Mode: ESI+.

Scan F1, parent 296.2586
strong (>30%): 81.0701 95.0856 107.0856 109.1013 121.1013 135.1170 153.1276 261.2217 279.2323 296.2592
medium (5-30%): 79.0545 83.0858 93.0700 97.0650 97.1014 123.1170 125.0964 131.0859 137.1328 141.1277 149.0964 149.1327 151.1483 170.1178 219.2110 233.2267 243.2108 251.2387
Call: Main product ions: 279.2323 C18H31O2+, 153.1276 C10H17O+, 95.0856 C7H11+, 81.0701 C6H9+. Ion formula C18H34NO2+; adduct and structure open. Confidence 1.00. It comes off at 10.3 min.

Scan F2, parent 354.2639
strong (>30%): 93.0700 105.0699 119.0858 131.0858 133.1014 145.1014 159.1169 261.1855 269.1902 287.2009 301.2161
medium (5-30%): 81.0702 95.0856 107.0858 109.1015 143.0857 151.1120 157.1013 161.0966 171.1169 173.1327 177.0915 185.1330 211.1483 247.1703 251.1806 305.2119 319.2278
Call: Fragments: 287.2009 C19H27O2+, 145.1014 C11H13+, 133.1014 C10H13+, 131.0858 C10H11+, 105.0699 C8H9+, 93.0700 C7H9+. Ion C20H36NO4+, likely [M+NH4]+ of C20H32O4; structure open. Confidence 0.98. It comes off at 10.3 min.

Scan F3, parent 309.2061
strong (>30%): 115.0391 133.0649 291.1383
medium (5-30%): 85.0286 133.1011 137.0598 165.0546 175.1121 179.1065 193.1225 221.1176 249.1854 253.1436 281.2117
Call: Ion formula C18H29O4+; adduct and structure open. Confidence 1.00. It comes off at 10.3 min.

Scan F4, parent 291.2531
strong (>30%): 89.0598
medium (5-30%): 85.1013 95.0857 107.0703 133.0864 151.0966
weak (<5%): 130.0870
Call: Fragments: 151.0966 C6H15O4+, 107.0703 C4H11O3+, 95.0857 C7H11+, 85.1013 C6H13+. Ion C16H35O4+, likely [M+H]+ of C16H34O4; structure open. Confidence 0.98. It comes off at 10.4 min.
Candidates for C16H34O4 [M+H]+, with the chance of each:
2-[2-(2-decoxyethoxy)ethoxy]ethanol, CCCCCCCCCCOCCOCCOCCO 0.30
2-[2-[2-(8-methylnonoxy)ethoxy]ethoxy]ethanol, CC(C)CCCCCCCOCCOCCOCCO 0.16
2-[2-[2-(7-methylnonoxy)ethoxy]ethoxy]ethanol, CCC(C)CCCCCCOCCOCCOCCO 0.06
2-[2-[2-(3-methylnonoxy)ethoxy]ethoxy]ethanol, CCCCCCC(C)CCOCCOCCOCCO 0.06
other 0.42

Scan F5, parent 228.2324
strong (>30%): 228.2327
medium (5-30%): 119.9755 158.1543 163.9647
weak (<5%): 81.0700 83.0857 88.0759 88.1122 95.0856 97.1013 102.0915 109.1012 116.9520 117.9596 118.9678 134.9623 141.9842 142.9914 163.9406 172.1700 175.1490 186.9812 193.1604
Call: Main product ions: 158.1543 C9H20NO+, 95.0856 C7H11+, 88.0759 C4H10NO+. Ion C14H30NO+, likely [M+H]+ of C14H29NO; structure open. Confidence 0.97. It comes off at 10.3 min.
Candidates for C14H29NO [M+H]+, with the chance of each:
N-pentylnonanamide, CCCCCCCCC(=O)NCCCCC 0.13
CCCCCCCCC(=O)NCC(C)CC (in silico) 0.03
other 0.84

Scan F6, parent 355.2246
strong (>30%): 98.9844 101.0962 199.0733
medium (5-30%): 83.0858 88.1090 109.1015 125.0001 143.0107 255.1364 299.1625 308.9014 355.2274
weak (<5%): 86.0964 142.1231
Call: Ion C16H36O6P+, likely [M+H]+ of C16H35O6P; structure open. Confidence 0.97. It comes off at 10.4 min.
Candidates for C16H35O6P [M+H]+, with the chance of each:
CCCCOCCOP(=O)(OCCCC)OCCOCCCC (in silico) 0.22
other 0.78

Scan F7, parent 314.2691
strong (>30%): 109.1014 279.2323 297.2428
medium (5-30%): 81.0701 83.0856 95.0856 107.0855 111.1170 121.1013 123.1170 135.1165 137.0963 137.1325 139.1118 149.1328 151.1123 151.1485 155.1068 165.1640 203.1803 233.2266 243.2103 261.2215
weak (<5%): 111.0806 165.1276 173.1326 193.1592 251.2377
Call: Fragment formulas: 279.2323 C18H31O2+, 109.1014 C8H13+. Ion formula C18H36NO3+; adduct and structure open. Confidence 1.00. It comes off at 10.3 min.

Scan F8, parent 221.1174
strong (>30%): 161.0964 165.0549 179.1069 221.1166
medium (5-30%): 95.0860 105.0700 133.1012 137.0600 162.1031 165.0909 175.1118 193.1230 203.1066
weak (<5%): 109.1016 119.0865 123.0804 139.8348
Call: Fragment formulas: 165.0549 C9H9O3+, 161.0964 C11H13O+. Ion formula C13H17O3+; adduct and structure open. Confidence 1.00. It comes off at 10.4 min.

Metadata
Source given for the study: environmental samples
Mass spectrometer: Q Exactive
Sample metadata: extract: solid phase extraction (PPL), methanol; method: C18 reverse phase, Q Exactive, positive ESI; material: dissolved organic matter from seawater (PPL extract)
Title: Lab ETNP 2017 and 2018
Keywords: DOM, marine metabolomes
